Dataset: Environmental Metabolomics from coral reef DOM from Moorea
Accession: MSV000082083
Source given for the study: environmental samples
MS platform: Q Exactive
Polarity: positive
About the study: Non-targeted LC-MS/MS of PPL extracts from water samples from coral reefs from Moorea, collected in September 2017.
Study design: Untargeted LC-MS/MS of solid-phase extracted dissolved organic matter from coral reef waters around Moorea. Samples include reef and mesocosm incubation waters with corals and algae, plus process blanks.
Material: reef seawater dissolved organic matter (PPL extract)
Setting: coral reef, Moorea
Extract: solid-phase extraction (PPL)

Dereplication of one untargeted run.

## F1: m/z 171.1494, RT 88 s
83.0493/247
83.0857/1458 (C6H11+)
88.9527/1583
89.0711/7114 (C3H9N2O+)
93.0699/307 (C7H9+)
97.0077/628
97.0283/299
97.0650/390 (C6H9O+)
106.9633/332
107.0855/300 (C8H11+)
111.0445/778
111.0806/359 (C7H11O+)
120.0238/355
124.9740/146
125.0598/446
125.0961/352 (C8H13O+)
130.0083/522
139.0391/295
148.0185/739
153.0548/341
157.0135/485
171.1494/10000 (precursor)
What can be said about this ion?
Ion C9H19N2O+, likely [M+H]+ of C9H18N2O; structure open. (p = 0.96)

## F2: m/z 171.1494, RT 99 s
83.0494/313 (C5H7O+)
83.0857/1398 (C6H11+)
88.9528/1982
89.0711/7349 (C3H9N2O+)
97.0077/648
97.0283/289
97.0649/453 (C6H9O+)
106.9631/397
107.0855/339 (C8H11+)
111.0442/1021
111.0807/478 (C7H11O+)
120.0237/396
125.0599/417
125.0961/147
130.0080/448
139.0391/352
148.0186/722
153.0548/336
157.0134/385
157.0495/289
171.1494/10000 (precursor)
Which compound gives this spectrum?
Ion C9H19N2O+, likely [M+H]+ of C9H18N2O; structure open. (p = 0.96)

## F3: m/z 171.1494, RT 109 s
83.0493/314 (C5H7O+)
83.0858/1458 (C6H11+)
88.9528/1692
89.0711/6978 (C3H9N2O+)
97.0077/599
97.0284/256
97.0648/363 (C6H9O+)
106.9632/305
107.0858/257
111.0441/915
111.0806/417 (C7H11O+)
120.0236/405
125.0600/588
125.0956/207
130.0082/495
139.0393/325
148.0186/790
153.0550/296
157.0132/292
157.0500/389
171.1495/10000 (precursor)
Best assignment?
Ion C9H19N2O+, likely [M+H]+ of C9H18N2O; structure open. (p = 0.96)

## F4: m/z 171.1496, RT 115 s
83.0492/290 (C5H7O+)
83.0859/1511 (C6H11+)
88.9528/1978
89.0712/7163 (C3H9N2O+)
93.0701/283
97.0077/537
97.0283/309
97.0652/440 (C6H9O+)
106.9632/428
107.0857/340 (C8H11+)
111.0440/809
111.0807/404 (C7H11O+)
120.0239/285
125.0599/619
130.0089/503
139.0393/252
148.0187/973
153.0545/375
153.0915/266
157.0139/451
171.1496/10000 (precursor)
Annotation?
Ion C9H19N2O+, likely [M+H]+ of C9H18N2O; structure open. (p = 0.96)

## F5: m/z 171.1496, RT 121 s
83.0493/289
83.0858/1509 (C6H11+)
88.9528/2014
89.0712/7485 (C3H9N2O+)
93.0700/308 (C7H9+)
97.0078/802
97.0288/275
97.0649/425 (C6H9O+)
106.9632/428
107.0856/385 (C8H11+)
111.0443/934
111.0806/453 (C7H11O+)
120.0238/421
125.0600/496
125.0960/288
130.0081/771
139.0391/318
147.9452/238
148.0184/1008
153.0549/379
153.0914/270
157.0141/555
171.1495/10000 (precursor)
Annotation?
Ion C9H19N2O+, likely [M+H]+ of C9H18N2O; structure open. (p = 0.96)

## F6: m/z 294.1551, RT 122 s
83.0494/473 (C5H7O+)
86.0967/309 (C5H12N+)
98.0601/3171 (C5H8NO+)
101.0601/2754 (C5H9O2+)
104.0708/5630 (C4H10NO2+)
110.0604/294 (C6H8NO+)
112.0759/341 (C6H10NO+)
130.0866/4358 (C6H12NO2+)
142.0865/6333 (C7H12NO2+)
158.0821/2008 (C7H12NO3+)
170.0810/1613
173.0814/358 (C8H13O4+)
190.1079/2350 (C8H16NO4+)
202.1075/2629 (C9H16NO4+)
234.1341/6704 (C10H20NO5+)
244.1192/255
276.1440/457 (C12H22NO6+)
294.1550/10000 (precursor)
Identity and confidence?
Ion C12H24NO7+, likely [M+H]+ of C12H23NO7; structure open. Class: Carboxylic acids and derivatives. (p = 0.98)

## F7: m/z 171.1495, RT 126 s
83.0493/358 (C5H7O+)
83.0857/1665 (C6H11+)
88.9528/2257
89.0711/6948 (C3H9N2O+)
93.0700/255
97.0079/647
97.0285/280
97.0648/414 (C6H9O+)
106.9630/333
111.0440/941
111.0806/326 (C7H11O+)
120.0236/353
125.0598/494
125.0960/354 (C8H13O+)
130.0081/513
139.0391/366
148.0187/967
153.0550/355
153.0914/245
157.0131/311
171.1495/10000 (precursor)
Identity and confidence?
Ion C9H19N2O+, likely [M+H]+ of C9H18N2O; structure open. (p = 0.96)

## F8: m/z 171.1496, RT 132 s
79.0543/242
83.0493/362 (C5H7O+)
83.0858/1273 (C6H11+)
88.9527/1827
89.0711/6284 (C3H9N2O+)
97.0077/584
97.0284/136
97.0650/287 (C6H9O+)
106.9629/341
107.0853/253 (C8H11+)
111.0442/820
111.0805/528 (C7H11O+)
120.0238/487
125.0599/382
125.0963/265 (C8H13O+)
130.0081/594
139.0391/357
148.0188/781
153.0547/348
153.0911/253
157.0134/428
171.1494/10000 (precursor)
Best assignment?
Ion C9H19N2O+, likely [M+H]+ of C9H18N2O; structure open. (p = 0.96)

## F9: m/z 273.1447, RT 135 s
84.0444/727 (C4H6NO+)
116.0708/1243 (C5H10NO2+)
144.0658/2717 (C6H10NO3+)
158.0812/670 (C7H12NO3+)
159.0658/441 (C7H11O4+)
176.0919/10000 (C7H14NO4+)
208.9547/477
213.1243/569 (C10H17N2O3+)
241.1194/253
273.1447/5972 (precursor)
What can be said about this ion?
Ion C12H21N2O5+, likely [M+H]+ of C12H20N2O5; structure open. Class: Carboxylic acids and derivatives. (p = 0.81).
Candidates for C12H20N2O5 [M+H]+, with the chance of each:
- COC(=O)CCC(NC(=O)C1CCCN1)C(=O)OC (in silico): 18%
- other: 82%

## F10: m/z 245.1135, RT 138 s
88.0757/227
97.0762/276
116.0708/10000 (C5H10NO2+)
128.0709/421 (C6H10NO2+)
129.1023/297
144.0896/292
151.0736/255
157.0974/5796 (C7H13N2O2+)
165.0882/444 (C5H13N2O4+)
174.0766/485 (C7H12NO4+)
185.0928/923 (C8H13N2O3+)
195.0998/289
213.0877/1013 (C9H13N2O4+)
217.1187/6753 (C9H17N2O4+)
245.1172/954
Identity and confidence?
Ion C10H17N2O5+, likely [M+H]+ of C10H16N2O5; structure open. Class: Carboxylic acids and derivatives. (p = 0.99).
Candidates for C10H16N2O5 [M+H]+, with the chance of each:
- COC(=O)CN1CCN(CC(=O)OC)C(=O)C1: 46%
- other: 54%

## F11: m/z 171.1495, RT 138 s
79.0547/231
83.0858/1323 (C6H11+)
88.9527/2150
89.0711/7368 (C3H9N2O+)
93.0699/148
97.0078/682
97.0284/328
97.0650/342 (C6H9O+)
106.9634/590
107.0855/374 (C8H11+)
111.0079/330
111.0441/980
111.0806/443 (C7H11O+)
120.0239/398
124.9740/268
125.0596/610
125.0963/253
130.0083/696
139.0027/621
148.0187/1018
153.0544/278
157.0135/598
171.1495/10000 (precursor)
What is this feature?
Ion C9H19N2O+, likely [M+H]+ of C9H18N2O; structure open. (p = 0.95)

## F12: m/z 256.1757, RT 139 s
84.9598/289
89.0598/10000 (C4H9O2+)
133.0860/6729 (C6H13O3+)
151.0969/661 (C6H15O4+)
158.9280/362
176.9384/421
177.1119/906 (C8H17O4+)
195.1234/297
204.9336/362
232.9279/839
239.1491/6899 (C10H23O6+)
250.9382/388
Best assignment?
[M+NH4]+ of C10H22O6: pentaethylene glycol, OCCOCCOCCOCCOCCO. Class: Organooxygen compounds. (p = 0.91).
Candidates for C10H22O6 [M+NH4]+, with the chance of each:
- pentaethylene glycol, OCCOCCOCCOCCOCCO: 91%
- other: 9%

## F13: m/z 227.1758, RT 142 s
79.0544/265 (C6H7+)
81.0701/97
83.0494/81
83.0857/143
84.9597/84
93.0702/119
95.0854/109
96.0809/1492 (C6H10N+)
97.0650/82
100.1123/3740 (C6H14N+)
107.0856/468 (C8H11+)
109.1010/256 (C8H13+)
113.1073/294 (C6H13N2+)
114.0915/1344 (C6H12NO+)
121.1015/226 (C9H13+)
123.1167/112
126.0552/142
135.0800/95
135.1170/135
139.0757/230 (C8H11O2+)
149.0598/89
149.0965/117
153.0916/251 (C9H13O2+)
163.0755/144
163.1123/91
163.1479/99
165.0897/234
167.0339/76
167.0704/136
203.9397/83
209.0812/239
209.1657/3208 (C12H21N2O+)
227.1759/10000 (precursor)
Annotation?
Composition C12H23N2O2+; not identified further. (p = 0.99)

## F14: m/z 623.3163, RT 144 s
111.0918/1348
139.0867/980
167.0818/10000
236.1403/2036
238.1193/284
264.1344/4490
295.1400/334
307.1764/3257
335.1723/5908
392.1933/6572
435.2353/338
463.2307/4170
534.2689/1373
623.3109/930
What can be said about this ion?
Not annotated.

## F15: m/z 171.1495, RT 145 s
79.0543/165
81.0701/265
83.0492/303 (C5H7O+)
83.0858/1576 (C6H11+)
86.0965/396 (C5H12N+)
88.9528/2578
89.0711/7500 (C3H9N2O+)
93.0700/295
97.0077/661
97.0649/451 (C6H9O+)
106.9631/298
107.0855/348 (C8H11+)
111.0442/1091
111.0802/380 (C7H11O+)
120.0239/484
124.9738/152
125.0598/757
125.0962/294
130.0080/406
139.0389/309
148.0184/909
153.0547/532
157.0137/646
171.1494/10000 (precursor)
Which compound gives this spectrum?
Ion C9H19N2O+, likely [M+H]+ of C9H18N2O; structure open. (p = 0.96)

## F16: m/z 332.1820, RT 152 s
84.0446/1156 (C4H6NO+)
86.0965/664 (C5H12N+)
90.0551/5063 (C3H8NO2+)
98.0602/2365 (C5H8NO+)
102.0550/529 (C4H8NO2+)
116.0708/2048 (C5H10NO2+)
130.0864/278
138.0917/787 (C8H12NO+)
144.0658/1517 (C6H10NO3+)
149.0602/245
156.0657/548 (C7H10NO3+)
159.0768/670 (C6H11N2O3+)
170.1181/1986 (C9H16NO2+)
183.1131/4536 (C9H15N2O2+)
189.1238/444 (C8H17N2O3+)
197.1288/10000 (C10H17N2O2+)
201.1239/562 (C9H17N2O3+)
211.1075/685 (C10H15N2O3+)
215.1394/5991 (C10H19N2O3+)
216.0872/539 (C9H14NO5+)
219.0983/2153 (C8H15N2O5+)
225.1239/3647 (C11H17N2O3+)
233.1135/2676 (C9H17N2O5+)
243.1339/1011 (C11H19N2O4+)
297.0955/209
314.1706/1096 (C14H24N3O5+)
332.1849/1036 (precursor)
What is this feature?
Ion C14H26N3O6+, likely [M+H]+ of C14H25N3O6; structure open. (p = 0.99)

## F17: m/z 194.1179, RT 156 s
107.0494/413 (C7H7O+)
117.0547/261
134.0966/538 (C9H12N+)
135.0442/5396 (C8H7O2+)
162.0915/2358 (C10H12NO+)
170.9734/154
176.0708/238
194.1178/10000 (precursor)
What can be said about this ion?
Ion C11H16NO2+, likely [M+H]+ of C11H15NO2; structure open. (p = 0.78)

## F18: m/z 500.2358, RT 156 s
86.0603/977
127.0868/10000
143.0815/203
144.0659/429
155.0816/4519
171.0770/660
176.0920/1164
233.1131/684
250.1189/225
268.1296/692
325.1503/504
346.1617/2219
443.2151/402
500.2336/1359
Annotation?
Not annotated.
